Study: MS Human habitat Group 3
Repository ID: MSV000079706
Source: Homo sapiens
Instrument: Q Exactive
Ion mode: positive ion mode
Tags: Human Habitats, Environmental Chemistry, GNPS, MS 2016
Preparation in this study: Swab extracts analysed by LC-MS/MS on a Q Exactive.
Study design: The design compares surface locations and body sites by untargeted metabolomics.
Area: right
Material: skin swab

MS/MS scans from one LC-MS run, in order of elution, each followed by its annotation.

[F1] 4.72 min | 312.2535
312.2535(63%) [C18H34NO3+ (precursor)]
294.2426(100%) [C18H32NO2+]
277.2205(26%)
245.0694(18%)
198.1487(17%) [C11H20NO2+]
151.1118(18%) [C10H15O+]
135.1168(19%) [C10H15+]
133.1014(28%)
125.0962(43%) [C8H13O+]
123.1172(21%) [C9H15+]
121.1014(31%) [C9H13+]
119.0859(20%) [C9H11+]
109.1015(45%) [C8H13+]
107.0859(31%) [C8H11+]
97.1016(25%) [C7H13+]
95.0860(54%) [C7H11+]
93.0704(34%) [C7H9+]
91.0557(17%)
87.0447(17%) [C4H7O2+]
83.0862(31%) [C6H11+]
81.0705(52%) [C6H9+]
79.0549(17%) [C6H7+]
Result: The ion is C18H34NO3+.

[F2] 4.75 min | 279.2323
279.2364(53%)
261.2256(27%)
161.1326(25%) [C12H17+]
149.0961(23%) [C10H13O+]
149.0254(27%)
147.1170(18%) [C11H15+]
141.1275(33%)
137.1324(19%) [C10H17+]
135.1168(34%) [C10H15+]
133.1011(23%)
123.1170(30%) [C9H15+]
121.1013(53%) [C9H13+]
119.0856(22%) [C9H11+]
109.1028(41%)
107.0859(39%) [C8H11+]
105.0703(18%) [C8H9+]
97.1016(20%) [C7H13+]
95.0860(91%) [C7H11+]
93.0703(40%) [C7H9+]
83.0861(26%) [C6H11+]
81.0705(100%) [C6H9+]
79.0548(22%) [C6H7+]
Result: Lipid FA 18:3 (C18H30O2, [M+H]+), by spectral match. Double-bond position and branching are not determined. Compound class: fatty acid.

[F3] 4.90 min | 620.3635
586.3303(6%)
585.3262(14%) [C30H49O11+]
568.3193(6%)
567.3159(16%) [C30H47O10+]
549.3053(7%) [C30H45O9+]
416.2354(16%)
415.2323(54%) [C21H35O8+]
398.2250(12%)
397.2217(48%) [C21H33O7+]
379.2111(8%)
245.1381(12%) [C12H21O5+]
228.1310(15%)
227.1275(100%) [C12H19O4+]
190.1154(6%)
189.1120(52%) [C9H17O4+]
171.1013(17%) [C9H15O3+]
153.0909(18%) [C9H13O2+]
125.0962(51%) [C8H13O+]
107.0858(9%) [C8H11+]
97.1016(32%) [C7H13+]
89.0602(7%) [C4H9O2+]
83.0861(9%) [C6H11+]
Result: Tentative composition C30H54NO12+.

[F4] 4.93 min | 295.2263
295.2263(83%) [C18H31O3+ (precursor)]
279.2313(40%)
278.2193(26%)
277.2158(100%) [C18H29O2+]
165.1273(26%) [C11H17O+]
151.1117(26%) [C10H15O+]
147.1167(23%) [C11H15+]
135.1168(35%) [C10H15+]
133.1011(31%)
133.0648(24%) [C9H9O+]
125.0962(30%) [C8H13O+]
121.1013(39%) [C9H13+]
119.0857(25%) [C9H11+]
109.1014(46%) [C8H13+]
107.0858(45%) [C8H11+]
105.0702(22%) [C8H9+]
97.1016(34%) [C7H13+]
95.0859(59%) [C7H11+]
93.0703(51%) [C7H9+]
83.0861(32%) [C6H11+]
81.0704(71%) [C6H9+]
79.0548(28%) [C6H7+]
Result: The ion is C18H31O3+.

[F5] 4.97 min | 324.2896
324.2895(82%) [C20H38NO2+ (precursor)]
307.2596(20%)
306.2790(18%) [C20H36NO+]
251.2004(31%) [C16H27O2+]
223.2055(49%) [C15H27O+]
155.1066(100%) [C9H15O2+]
141.1273(69%) [C9H17O+]
135.1169(28%) [C10H15+]
125.0963(55%) [C8H13O+]
123.1170(43%) [C9H15+]
121.1013(39%) [C9H13+]
119.0857(15%) [C9H11+]
113.0964(34%) [C7H13O+]
109.1015(59%) [C8H13+]
107.0859(28%) [C8H11+]
97.1016(23%) [C7H13+]
95.0860(89%) [C7H11+]
93.0704(30%) [C7H9+]
85.1017(31%) [C6H13+]
83.0861(23%) [C6H11+]
81.0705(91%) [C6H9+]
79.0548(20%) [C6H7+]
Result: The ion is C20H38NO2+.

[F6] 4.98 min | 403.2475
403.2478(56%) [C24H35O5+ (precursor)]
287.2366(18%) [C20H31O+]
286.2244(29%)
285.2209(100%) [C20H29O+]
267.2105(32%) [C20H27+]
189.1272(44%) [C13H17O+]
175.1116(20%) [C12H15O+]
173.1324(18%) [C13H17+]
163.1116(25%) [C11H15O+]
161.1325(28%) [C12H17+]
159.1167(17%) [C12H15+]
149.0961(87%) [C10H13O+]
147.1168(18%) [C11H15+]
135.1168(79%) [C10H15+]
135.0804(27%) [C9H11O+]
133.1012(20%)
121.1013(21%) [C9H13+]
109.1014(26%) [C8H13+]
107.0858(36%) [C8H11+]
95.0859(26%) [C7H11+]
93.0703(23%) [C7H9+]
81.0704(20%) [C6H9+]
Result: The ion is C24H35O5+.

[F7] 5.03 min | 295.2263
295.2261(64%) [C18H31O3+ (precursor)]
279.2363(37%)
277.2157(100%) [C18H29O2+]
249.2210(64%) [C17H29O+]
161.1323(29%) [C12H17+]
147.1168(27%) [C11H15+]
141.1273(62%) [C9H17O+]
137.0959(28%) [C9H13O+]
135.1168(45%) [C10H15+]
133.1012(43%)
123.1170(31%) [C9H15+]
121.1013(57%) [C9H13+]
119.0857(48%) [C9H11+]
109.1014(52%) [C8H13+]
107.0858(51%) [C8H11+]
97.1016(28%) [C7H13+]
95.0859(86%) [C7H11+]
93.0703(64%) [C7H9+]
91.0547(30%) [C7H7+]
83.0861(42%) [C6H11+]
81.0704(98%) [C6H9+]
79.0548(29%) [C6H7+]
Result: Ion C18H31O3+, likely [M+H]+ of C18H30O3; structure open.
Chance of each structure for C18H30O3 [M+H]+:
- 13-(3-oxocyclopenten-1-yl)tridecanoic acid, O=C(O)CCCCCCCCCCCCC1=CC(=O)CC1 0.08
- CCCCCC1=C(CCCCCCCC(=O)O)CCC1=O (in silico) 0.04
- 8-((1R,5S)-2-oxo-5-pentylcyclopent-3-en-1-yl)octanoic acid, CCCCCC1C=CC(=O)C1CCCCCCCC(=O)O 0.04
- something else 0.84

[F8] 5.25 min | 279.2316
279.2314(31%) [C18H31O2+ (precursor)]
251.0699(14%)
223.0751(23%)
195.0803(11%)
173.1324(11%)
167.0853(11%)
149.1324(8%) [C11H17+]
149.0960(7%) [C10H13O+]
137.1324(17%) [C10H17+]
135.1168(12%) [C10H15+]
131.0855(8%) [C10H11+]
123.1169(24%) [C9H15+]
121.1013(14%) [C9H13+]
109.1014(40%) [C8H13+]
107.0858(15%) [C8H11+]
96.0892(9%)
95.0859(100%) [C7H11+]
93.0703(16%) [C7H9+]
83.0860(8%) [C6H11+]
82.0737(7%)
81.0704(95%) [C6H9+]
79.0548(9%) [C6H7+]
Result: The ion is C18H31O2+. Likely class: Fatty Acyls.
